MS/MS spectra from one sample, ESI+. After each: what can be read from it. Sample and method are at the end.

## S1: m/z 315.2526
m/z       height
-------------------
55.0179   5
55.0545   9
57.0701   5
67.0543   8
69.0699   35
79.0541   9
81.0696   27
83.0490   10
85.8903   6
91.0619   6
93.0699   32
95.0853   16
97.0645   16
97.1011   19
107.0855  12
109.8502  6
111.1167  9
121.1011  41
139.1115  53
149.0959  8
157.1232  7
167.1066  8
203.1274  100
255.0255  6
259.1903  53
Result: C18H34O4, seen as [M+H]+. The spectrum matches Dibutyl sebacate, CCCCOC(=O)CCCCCCCCC(=O)OCCCC (MSI level 2). Elutes at 303 s.
Peak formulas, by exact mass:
- m/z 259.1903 C14H27O4+ from *OC(=O)CCCCCCCCC(=O)OCCCC
- m/z 203.1274 C10H19O4+
- m/z 167.1066 C10H15O2+
- m/z 149.0959 C10H13O+
- m/z 139.1115 C9H15O+
- m/z 121.1011 C9H13+
- m/z 111.1167 C8H15+
- m/z 107.0855 C8H11+
- m/z 97.1011 C7H13+
- m/z 97.0645 C6H9O+
- m/z 95.0853 C7H11+
- m/z 93.0699 C7H9+
- m/z 83.0490 C5H7O+
- m/z 81.0696 C6H9+
- m/z 79.0541 C6H7+
- m/z 69.0699 C5H9+
- m/z 67.0543 C5H7+
- m/z 57.0701 C4H9+ from *CCCC
- m/z 55.0545 C4H7+
- m/z 55.0179 C3H3O+

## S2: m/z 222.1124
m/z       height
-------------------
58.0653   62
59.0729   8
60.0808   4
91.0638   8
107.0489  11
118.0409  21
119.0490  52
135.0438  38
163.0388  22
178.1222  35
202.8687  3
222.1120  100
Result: Ion formula C12H16NO3+; adduct and structure open. Elutes at 302 s.
Peak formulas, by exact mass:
- m/z 222.1120 C12H16NO3+ precursor
- m/z 178.1222 C11H16NO+ (loss of CO2)
- m/z 163.0388 C9H7O3+ (loss of C3H9N)
- m/z 135.0438 C8H7O2+ (loss of C4H9NO)
- m/z 119.0490 C8H7O+
- m/z 118.0409 C8H6O+•
- m/z 107.0489 C7H7O+
- m/z 60.0808 C3H10N+
- m/z 58.0653 C3H8N+

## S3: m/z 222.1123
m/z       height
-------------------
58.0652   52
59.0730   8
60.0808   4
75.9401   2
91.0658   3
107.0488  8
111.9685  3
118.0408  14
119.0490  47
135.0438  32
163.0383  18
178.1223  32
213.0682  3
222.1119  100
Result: Ion formula C12H16NO3+; adduct and structure open. Elutes at 306 s.
Peak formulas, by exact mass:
- m/z 222.1119 C12H16NO3+ precursor
- m/z 178.1223 C11H16NO+ (loss of CO2)
- m/z 163.0383 C9H7O3+ (loss of C3H9N)
- m/z 135.0438 C8H7O2+ (loss of C4H9NO)
- m/z 119.0490 C8H7O+
- m/z 118.0408 C8H6O+•
- m/z 107.0488 C7H7O+
- m/z 60.0808 C3H10N+
- m/z 58.0652 C3H8N+

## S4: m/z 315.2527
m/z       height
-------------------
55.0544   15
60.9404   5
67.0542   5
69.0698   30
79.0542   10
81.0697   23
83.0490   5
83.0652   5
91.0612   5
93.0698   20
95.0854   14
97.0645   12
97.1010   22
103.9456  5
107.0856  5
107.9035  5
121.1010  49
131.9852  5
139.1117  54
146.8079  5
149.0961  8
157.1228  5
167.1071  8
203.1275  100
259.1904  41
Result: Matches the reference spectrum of Dibutyl sebacate. Formula C18H34O4, ion [M+H]+, structure O(CCCC)C(=O)CCCCCCCCC(=O)OCCCC. Elutes at 300 s.
Peak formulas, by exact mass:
- m/z 259.1904 C14H27O4+ from *OC(=O)CCCCCCCCC(=O)OCCCC
- m/z 203.1275 C10H19O4+
- m/z 167.1071 C10H15O2+
- m/z 157.1228 C9H17O2+ from *CCCCC(=O)OCCCC
- m/z 149.0961 C10H13O+
- m/z 139.1117 C9H15O+
- m/z 121.1010 C9H13+
- m/z 107.0856 C8H11+
- m/z 97.1010 C7H13+
- m/z 97.0645 C6H9O+
- m/z 95.0854 C7H11+
- m/z 93.0698 C7H9+
- m/z 83.0490 C5H7O+
- m/z 81.0697 C6H9+
- m/z 79.0542 C6H7+
- m/z 69.0698 C5H9+
- m/z 67.0542 C5H7+
- m/z 55.0544 C4H7+

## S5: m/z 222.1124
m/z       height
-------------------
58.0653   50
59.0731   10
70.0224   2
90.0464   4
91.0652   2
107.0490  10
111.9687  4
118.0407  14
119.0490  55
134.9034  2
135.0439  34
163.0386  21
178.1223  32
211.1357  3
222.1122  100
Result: Ion formula C12H16NO3+; adduct and structure open. Elutes at 298 s.
Peak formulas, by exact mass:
- m/z 222.1122 C12H16NO3+ precursor
- m/z 178.1223 C11H16NO+ (loss of CO2)
- m/z 163.0386 C9H7O3+ (loss of C3H9N)
- m/z 135.0439 C8H7O2+ (loss of C4H9NO)
- m/z 119.0490 C8H7O+
- m/z 118.0407 C8H6O+•
- m/z 107.0490 C7H7O+
- m/z 58.0653 C3H8N+

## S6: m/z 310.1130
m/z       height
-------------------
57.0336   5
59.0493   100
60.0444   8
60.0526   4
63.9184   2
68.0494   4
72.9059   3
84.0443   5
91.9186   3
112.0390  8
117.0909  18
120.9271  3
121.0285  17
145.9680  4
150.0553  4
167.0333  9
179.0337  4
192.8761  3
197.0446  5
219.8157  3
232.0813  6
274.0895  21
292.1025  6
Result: Ion formula C11H20NO9+; adduct and structure open. Likely class: Organooxygen compounds. Elutes at 299 s.
Peak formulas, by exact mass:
- m/z 292.1025 C11H18NO8+ (loss of H2O)
- m/z 232.0813 C9H14NO6+ (loss of C2H6O3)
- m/z 197.0446 C9H9O5+
- m/z 167.0333 C8H7O4+
- m/z 121.0285 C7H5O2+
- m/z 117.0909 C6H13O2+
- m/z 112.0390 C5H6NO2+
- m/z 84.0443 C4H6NO+
- m/z 60.0444 C2H6NO+
- m/z 59.0493 C3H7O+
- m/z 57.0336 C3H5O+

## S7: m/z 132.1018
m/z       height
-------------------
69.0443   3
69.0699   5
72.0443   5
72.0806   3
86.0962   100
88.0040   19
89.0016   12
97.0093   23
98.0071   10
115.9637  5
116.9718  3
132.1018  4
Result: Ion C6H14NO2+, likely [M+H]+ of C6H13NO2; structure open. Elutes at 304 s.
Chance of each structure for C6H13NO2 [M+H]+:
- Leucine, CC(C)CC(N)C(=O)O: 0.13
- Isoleucine, CCC(C)C(N)C(=O)O: 0.06
- Norleucine, CCCCC(N)C(=O)O: 0.04
- none of these: 0.77
Peak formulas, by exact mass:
- m/z 132.1018 C6H14NO2+ precursor
- m/z 86.0962 C5H12N+ (loss of CH2O2)
- m/z 72.0443 C3H6NO+ (loss of C3H8O)
- m/z 69.0699 C5H9+ (loss of CH5NO2)

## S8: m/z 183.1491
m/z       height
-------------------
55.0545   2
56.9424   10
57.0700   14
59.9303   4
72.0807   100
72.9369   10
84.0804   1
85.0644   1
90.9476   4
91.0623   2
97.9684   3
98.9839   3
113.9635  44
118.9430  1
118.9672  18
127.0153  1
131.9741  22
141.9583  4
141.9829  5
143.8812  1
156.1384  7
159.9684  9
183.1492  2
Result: Ion C10H19N2O+, likely [M+H]+ of C10H18N2O; structure open. Elutes at 306 s.
Peak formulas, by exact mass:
- m/z 183.1492 C10H19N2O+ precursor
- m/z 156.1384 C9H18NO+ (loss of HCN)
- m/z 72.0807 C4H10N+
- m/z 57.0700 C4H9+

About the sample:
MS platform: Q Exactive
Run type: blank
Study: BAAT knockout mouse metabolome
